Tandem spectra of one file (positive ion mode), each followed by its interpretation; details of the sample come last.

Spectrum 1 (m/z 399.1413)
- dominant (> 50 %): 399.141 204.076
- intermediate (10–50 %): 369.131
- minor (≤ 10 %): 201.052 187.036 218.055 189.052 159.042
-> Likely formula C20H24O7 ([M+Na]+, ion C20H24NaO7+). Estimated probability 0.99. RT 3.5 min.
Annotated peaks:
- 399.141 C20H24NaO7+ (precursor)
- 369.131 C19H22NaO6+ (CH2O lost)
- 204.076 C10H13NaO3+•
- 201.052 C10H10NaO3+
- 189.052 C9H10NaO3+
- 187.036 C9H8NaO3+
- 159.042 C8H8NaO2+
Candidates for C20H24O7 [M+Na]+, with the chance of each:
- COc1cc(C(=O)C(CO)Oc2ccc(CCCO)cc2OC)ccc1O (in silico) 0.21
- none of these 0.79

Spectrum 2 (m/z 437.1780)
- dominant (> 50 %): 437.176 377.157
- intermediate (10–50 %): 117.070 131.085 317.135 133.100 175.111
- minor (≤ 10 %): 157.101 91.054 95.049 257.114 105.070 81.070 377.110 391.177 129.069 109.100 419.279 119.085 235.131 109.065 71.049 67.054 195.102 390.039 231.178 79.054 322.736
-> Likely formula C20H30O9 ([M+Na]+, ion C20H30NaO9+). Estimated probability 0.97. RT 4.5 min.
Annotated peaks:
- 437.176 C20H30NaO9+ (precursor)
- 377.157 C18H26NaO7+ (C2H4O2 lost)
- 317.135 C16H22NaO5+
- 257.114 C14H18NaO3+
- 175.111 C12H15O+
- 157.101 C12H13+
- 133.100 C10H13+
- 131.085 C10H11+
- 129.069 C10H9+
- 119.085 C9H11+
- 117.070 C9H9+
- 109.100 C8H13+
- 109.065 C7H9O+
- 105.070 C8H9+
- 95.049 C6H7O+
- 91.054 C7H7+
- 81.070 C6H9+
- 71.049 C4H7O+
- 67.054 C5H7+

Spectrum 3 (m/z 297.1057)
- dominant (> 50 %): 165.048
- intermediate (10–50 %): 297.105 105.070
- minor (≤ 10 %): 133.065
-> Best ion formula, uncertain: C17H17N2OS+. Estimated probability 0.89. RT 4.5 min.
Annotated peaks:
- 297.105 C17H17N2OS+ (precursor)
- 165.048 C8H9N2S+
- 133.065 C9H9O+
- 105.070 C8H9+

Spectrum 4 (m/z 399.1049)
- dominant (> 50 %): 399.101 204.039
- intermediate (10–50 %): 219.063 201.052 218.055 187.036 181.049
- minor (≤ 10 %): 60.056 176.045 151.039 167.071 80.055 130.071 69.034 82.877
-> No confident match or formula. RT 3.7 min.

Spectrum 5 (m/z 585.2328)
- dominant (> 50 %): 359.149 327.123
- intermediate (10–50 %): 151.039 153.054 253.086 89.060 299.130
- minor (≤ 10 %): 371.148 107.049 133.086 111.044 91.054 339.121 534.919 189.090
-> Best ion formula, uncertain: C31H37O11+. Estimated probability 0.78. RT 4.1 min.
Annotated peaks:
- 371.148 C21H23O6+
- 359.149 C20H23O6+
- 339.121 C20H19O5+
- 327.123 C19H19O5+
- 253.086 C16H13O3+
- 189.090 C12H13O2+
- 153.054 C8H9O3+
- 151.039 C8H7O3+
- 133.086 C6H13O3+
- 111.044 C6H7O2+
- 107.049 C7H7O+
- 91.054 C7H7+
- 89.060 C4H9O2+

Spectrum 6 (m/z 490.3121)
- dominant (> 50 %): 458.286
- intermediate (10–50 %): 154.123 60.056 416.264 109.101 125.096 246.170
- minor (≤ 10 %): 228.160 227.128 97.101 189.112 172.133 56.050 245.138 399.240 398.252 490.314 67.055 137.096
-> Likely formula C23H43N3O8 ([M+H]+, ion C23H44N3O8+). Estimated probability 0.93. RT 4.1 min.
Annotated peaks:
- 490.314 C23H44N3O8+ (precursor)
- 458.286 C22H40N3O7+ (CH4O lost)
- 416.264 C21H38NO7+ (C2H6N2O lost)
- 246.170 C12H24NO4+
- 245.138 C12H21O5+
- 228.160 C12H22NO3+
- 227.128 C12H19O4+
- 189.112 C9H17O4+
- 172.133 C9H18NO2+
- 154.123 C9H16NO+
- 125.096 C8H13O+
- 109.101 C8H13+
- 97.101 C7H13+
- 67.055 C5H7+
- 56.050 C3H6N+

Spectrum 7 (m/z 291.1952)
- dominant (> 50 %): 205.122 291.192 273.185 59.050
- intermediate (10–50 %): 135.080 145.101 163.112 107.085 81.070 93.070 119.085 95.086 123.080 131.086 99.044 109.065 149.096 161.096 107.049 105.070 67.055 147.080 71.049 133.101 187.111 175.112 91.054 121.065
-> Not annotated. RT 4.2 min.

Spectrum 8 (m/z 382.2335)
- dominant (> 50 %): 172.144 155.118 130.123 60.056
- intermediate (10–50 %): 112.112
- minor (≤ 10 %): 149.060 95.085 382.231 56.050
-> C19H32N3O5+ fits the precursor and fragments; [M+H]+ of C19H31N3O5. Structure not assigned. RT 4.4 min.
Annotated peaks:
- 382.231 C19H32N3O5+ (precursor)
- 172.144 C8H18N3O+
- 155.118 C8H15N2O+
- 149.060 C9H9O2+
- 130.123 C7H16NO+
- 112.112 C7H14N+
- 95.085 C7H11+
- 56.050 C3H6N+

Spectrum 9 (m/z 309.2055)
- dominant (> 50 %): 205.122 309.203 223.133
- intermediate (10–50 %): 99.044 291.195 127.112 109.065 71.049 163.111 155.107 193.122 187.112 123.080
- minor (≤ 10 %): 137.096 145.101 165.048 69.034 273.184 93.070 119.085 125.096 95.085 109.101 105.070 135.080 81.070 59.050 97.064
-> No confident match or formula. RT 4.2 min.

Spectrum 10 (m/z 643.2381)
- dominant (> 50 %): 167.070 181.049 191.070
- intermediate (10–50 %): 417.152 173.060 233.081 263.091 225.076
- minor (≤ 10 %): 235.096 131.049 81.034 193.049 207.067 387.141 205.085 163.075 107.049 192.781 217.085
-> C33H38O13, [M+H]+: HDPP-syringaresinol or an isomer (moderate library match). COc1cc(C(=O)C(CO)Oc2c(OC)cc(C3OCC4C(c5cc(OC)c(O)c(OC)c5)OCC34)cc2OC)cc(OC)c1O. RT 4.3 min.
Annotated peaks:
- 263.091 C14H15O5+
- 235.096 C13H15O4+
- 233.081 C13H13O4+
- 225.076 C11H13O5+
- 217.085 C13H13O3+
- 205.085 C12H13O3+
- 191.070 C11H11O3+
- 181.049 C9H9O4+
- 173.060 C11H9O2+
- 167.070 C9H11O3+
- 163.075 C10H11O2+
- 131.049 C9H7O+
- 107.049 C7H7O+
- 81.034 C5H5O+

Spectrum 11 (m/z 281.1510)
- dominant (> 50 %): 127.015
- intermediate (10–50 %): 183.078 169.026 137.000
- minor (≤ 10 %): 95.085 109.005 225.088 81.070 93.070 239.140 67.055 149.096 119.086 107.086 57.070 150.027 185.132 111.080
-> The ion is C17H22NaO2+. This ion alone may not settle the call. Estimated probability 0.96. RT 5.0 min.
Annotated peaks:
- 239.140 C15H20NaO+ (C2H2O lost)
- 225.088 C13H14NaO2+ (C4H8 lost)
- 183.078 C11H12NaO+ (C6H10O lost)
- 169.026 C9H6NaO2+
- 127.015 C7H4NaO+
- 95.085 C7H11+
- 93.070 C7H9+
- 81.070 C6H9+

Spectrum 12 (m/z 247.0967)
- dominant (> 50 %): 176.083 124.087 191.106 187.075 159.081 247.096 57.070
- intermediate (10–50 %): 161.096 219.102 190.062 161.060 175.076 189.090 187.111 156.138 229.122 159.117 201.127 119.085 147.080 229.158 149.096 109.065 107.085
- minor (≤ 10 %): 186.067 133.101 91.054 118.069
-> The ion is C14H15O4+. Estimated probability 0.99. RT 3.7 min.
Annotated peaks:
- 247.096 C14H15O4+ (precursor)
- 219.102 C13H15O3+ (CO lost)
- 191.106 C12H15O2+ (C2O2 lost)
- 190.062 C11H10O3+•
- 189.090 C12H13O2+ (C2H2O2 lost)
- 187.075 C12H11O2+ (C2H4O2 lost)
- 176.083 C11H12O2+•
- 175.076 C11H11O2+ (C3H4O2 lost)
- 161.096 C11H13O+ (C3H2O3 lost)
- 161.060 C10H9O2+ (C4H6O2 lost)
- 159.117 C12H15+ (C2O4 lost)
- 159.081 C11H11O+ (C3H4O3 lost)
- 149.096 C10H13O+ (C4H2O3 lost)
- 147.080 C10H11O+
- 133.101 C10H13+
- 119.085 C9H11+
- 109.065 C7H9O+
- 107.085 C8H11+
- 91.054 C7H7+
- 57.070 C4H9+

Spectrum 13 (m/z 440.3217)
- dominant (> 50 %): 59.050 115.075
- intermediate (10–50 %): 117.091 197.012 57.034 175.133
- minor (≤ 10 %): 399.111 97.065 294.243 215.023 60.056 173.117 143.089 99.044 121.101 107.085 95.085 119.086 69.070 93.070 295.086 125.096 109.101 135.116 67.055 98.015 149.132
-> Likely formula C21H42O8 ([M+NH4]+, ion C21H46NO8+). Class: Organooxygen compounds. Estimated probability 0.95. RT 4.3 min.
Annotated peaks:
- 294.243 C18H32NO2+
- 175.133 C9H19O3+
- 173.117 C9H17O3+
- 121.101 C9H13+
- 119.086 C9H11+
- 117.091 C6H13O2+
- 115.075 C6H11O2+
- 107.085 C8H11+
- 99.044 C5H7O2+
- 97.065 C6H9O+
- 95.085 C7H11+
- 59.050 C3H7O+
- 57.034 C3H5O+
Candidates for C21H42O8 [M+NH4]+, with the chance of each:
- CC(O)COC(C)COC(C)COC(C)COC(C)COC(C)COCC1CO1 (in silico) 0.10
- CC(=O)COC(C)COC(C)COC(C)COC(C)COC(C)COC(C)CO (in silico) 0.03
- none of these 0.87

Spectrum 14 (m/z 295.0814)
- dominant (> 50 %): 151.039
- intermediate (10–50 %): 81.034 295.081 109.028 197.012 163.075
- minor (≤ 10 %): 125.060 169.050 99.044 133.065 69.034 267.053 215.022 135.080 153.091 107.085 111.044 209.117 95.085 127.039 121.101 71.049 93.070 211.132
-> The ion is C14H15O7+. Estimated probability 0.99. RT 3.5 min.
Annotated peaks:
- 295.081 C14H15O7+ (precursor)
- 169.050 C8H9O4+
- 163.075 C10H11O2+
- 151.039 C8H7O3+
- 135.080 C9H11O+
- 133.065 C9H9O+
- 125.060 C7H9O2+
- 111.044 C6H7O2+
- 109.028 C6H5O2+
- 107.085 C8H11+
- 99.044 C5H7O2+
- 81.034 C5H5O+
- 69.034 C4H5O+

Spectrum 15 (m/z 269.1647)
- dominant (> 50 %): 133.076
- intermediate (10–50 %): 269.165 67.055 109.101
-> Likely formula C17H20N2O ([M+H]+, ion C17H21N2O+). Estimated probability 0.71. RT 4.0 min.
Annotated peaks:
- 269.165 C17H21N2O+ (precursor)
- 133.076 C8H9N2+
- 109.101 C8H13+
- 67.055 C5H7+

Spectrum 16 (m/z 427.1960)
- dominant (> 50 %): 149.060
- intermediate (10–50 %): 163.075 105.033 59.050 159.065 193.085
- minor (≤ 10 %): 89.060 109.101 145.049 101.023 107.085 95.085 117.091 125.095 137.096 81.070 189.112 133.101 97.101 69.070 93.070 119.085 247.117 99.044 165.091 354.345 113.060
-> Best ion formula, uncertain: C21H31O9+. This ion alone may not settle the call. Estimated probability 0.58. RT 4.8 min.
Annotated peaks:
- 193.085 C11H13O3+
- 189.112 C9H17O4+
- 163.075 C10H11O2+
- 159.065 C7H11O4+
- 149.060 C9H9O2+
- 145.049 C6H9O4+
- 137.096 C9H13O+
- 133.101 C10H13+
- 125.095 C8H13O+
- 117.091 C6H13O2+
- 109.101 C8H13+
- 107.085 C8H11+
- 105.033 C7H5O+
- 101.023 C4H5O3+
- 97.101 C7H13+
- 95.085 C7H11+
- 89.060 C4H9O2+
- 81.070 C6H9+
- 59.050 C3H7O+

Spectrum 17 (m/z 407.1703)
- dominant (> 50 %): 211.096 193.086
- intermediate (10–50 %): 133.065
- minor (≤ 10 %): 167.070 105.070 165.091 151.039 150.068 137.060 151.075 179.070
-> Likely formula C21H26O8 ([M+H]+, ion C21H27O8+). Estimated probability 0.96. RT 3.6 min.
Annotated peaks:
- 211.096 C11H15O4+
- 193.086 C11H13O3+
- 167.070 C9H11O3+
- 165.091 C10H13O2+
- 151.039 C8H7O3+
- 133.065 C9H9O+
- 105.070 C8H9+

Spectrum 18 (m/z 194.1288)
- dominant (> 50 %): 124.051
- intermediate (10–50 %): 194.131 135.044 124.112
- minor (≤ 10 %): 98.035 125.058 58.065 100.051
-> The ion is C10H16N3O+. Estimated probability 0.97. RT 3.8 min.
Annotated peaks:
- 124.112 C8H14N+ (C2H2N2O lost)
- 124.051 C5H6N3O+ (C5H10 lost)
- 98.035 C3H4N3O+ (C7H12 lost)

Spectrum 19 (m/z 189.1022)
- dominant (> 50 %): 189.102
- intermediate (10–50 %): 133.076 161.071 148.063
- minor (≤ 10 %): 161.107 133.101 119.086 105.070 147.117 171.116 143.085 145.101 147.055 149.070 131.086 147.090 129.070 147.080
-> Likely formula C11H12N2O ([M+H]+, ion C11H13N2O+). Estimated probability 0.74. RT 4.0 min.
Annotated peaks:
- 189.102 C11H13N2O+ (precursor)
- 161.107 C10H13N2+ (CO lost)
- 161.071 C9H9N2O+ (C2H4 lost)
- 148.063 C8H8N2O+•
- 133.101 C10H13+ (CN2O lost)
- 133.076 C8H9N2+ (C3H4O lost)
- 119.086 C9H11+ (C2H2N2O lost)
- 105.070 C8H9+ (C3H4N2O lost)
Candidates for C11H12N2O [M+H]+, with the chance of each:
- 1-methyl-3-prop-2-enylbenzimidazol-2-one, C=CCn1c(=O)n(C)c2ccccc21 0.10
- none of these 0.90

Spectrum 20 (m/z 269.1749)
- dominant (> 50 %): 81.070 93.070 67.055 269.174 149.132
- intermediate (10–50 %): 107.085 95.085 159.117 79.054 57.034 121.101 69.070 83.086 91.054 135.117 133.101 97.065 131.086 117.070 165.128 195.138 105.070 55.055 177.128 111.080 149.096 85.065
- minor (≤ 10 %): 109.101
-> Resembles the [M+H-H2O]+ spectrum of Dodecanedioic acid (O=C(O)CCCCCCCCCCC(=O)O, m/z 213.1485); the precursor differs by +C3H4O. (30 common, 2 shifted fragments) Ion formula C15H25O4+. The link is tentative. RT 4.2 min.
Annotated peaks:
- 269.174 C15H25O4+ (precursor)
- 177.128 C12H17O+ (C3H8O3 lost)
- 165.128 C11H17O+
- 159.117 C12H15+
- 149.132 C11H17+
- 149.096 C10H13O+
- 135.117 C10H15+
- 133.101 C10H13+
- 131.086 C10H11+
- 121.101 C9H13+
- 117.070 C9H9+
- 111.080 C7H11O+
- 109.101 C8H13+
- 107.085 C8H11+
- 105.070 C8H9+
- 97.065 C6H9O+
- 95.085 C7H11+
- 93.070 C7H9+
- 91.054 C7H7+
- 85.065 C5H9O+
- 83.086 C6H11+
- 81.070 C6H9+
- 79.054 C6H7+
- 69.070 C5H9+
- 67.055 C5H7+
- 57.034 C3H5O+
- 55.055 C4H7+

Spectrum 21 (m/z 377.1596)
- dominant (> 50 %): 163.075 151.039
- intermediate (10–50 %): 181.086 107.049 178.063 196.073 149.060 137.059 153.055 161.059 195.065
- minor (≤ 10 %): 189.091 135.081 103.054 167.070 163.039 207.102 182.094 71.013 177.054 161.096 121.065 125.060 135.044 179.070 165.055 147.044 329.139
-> The ion is C20H25O7+. Estimated probability 1.00. RT 3.6 min.
Annotated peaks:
- 207.102 C12H15O3+
- 196.073 C10H12O4+•
- 195.065 C10H11O4+
- 189.091 C12H13O2+
- 181.086 C10H13O3+
- 179.070 C10H11O3+
- 178.063 C10H10O3+•
- 177.054 C10H9O3+
- 167.070 C9H11O3+
- 165.055 C9H9O3+
- 163.075 C10H11O2+
- 163.039 C9H7O3+
- 161.096 C11H13O+
- 161.059 C10H9O2+
- 153.055 C8H9O3+
- 151.039 C8H7O3+
- 149.060 C9H9O2+
- 147.044 C9H7O2+
- 137.059 C8H9O2+
- 135.081 C9H11O+
- 135.044 C8H7O2+
- 125.060 C7H9O2+
- 121.065 C8H9O+
- 107.049 C7H7O+
- 103.054 C8H7+
- 71.013 C3H3O2+

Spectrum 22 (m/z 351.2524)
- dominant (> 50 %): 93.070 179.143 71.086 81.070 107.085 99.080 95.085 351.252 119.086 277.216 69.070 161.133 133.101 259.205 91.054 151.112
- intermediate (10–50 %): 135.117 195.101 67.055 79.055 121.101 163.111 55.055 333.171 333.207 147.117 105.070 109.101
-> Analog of FA 18:3;O; mass difference +56.0262, +C3H4O. 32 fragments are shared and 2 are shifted. Likely C21H34O4, observed as [M+H]+. The link is tentative. RT 5.0 min.
Annotated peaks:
- 351.252 C21H35O4+ (precursor)
- 277.216 C18H29O2+ (C3H6O2 lost)
- 179.143 C12H19O+
- 163.111 C11H15O+
- 161.133 C12H17+
- 151.112 C10H15O+
- 147.117 C11H15+
- 135.117 C10H15+
- 133.101 C10H13+
- 121.101 C9H13+
- 119.086 C9H11+
- 109.101 C8H13+
- 107.085 C8H11+
- 105.070 C8H9+
- 99.080 C6H11O+
- 95.085 C7H11+
- 93.070 C7H9+
- 91.054 C7H7+
- 81.070 C6H9+
- 79.055 C6H7+
- 71.086 C5H11+
- 69.070 C5H9+
- 67.055 C5H7+
- 55.055 C4H7+

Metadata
Source given for the study: environmental samples
MS platform: Q Exactive
Method: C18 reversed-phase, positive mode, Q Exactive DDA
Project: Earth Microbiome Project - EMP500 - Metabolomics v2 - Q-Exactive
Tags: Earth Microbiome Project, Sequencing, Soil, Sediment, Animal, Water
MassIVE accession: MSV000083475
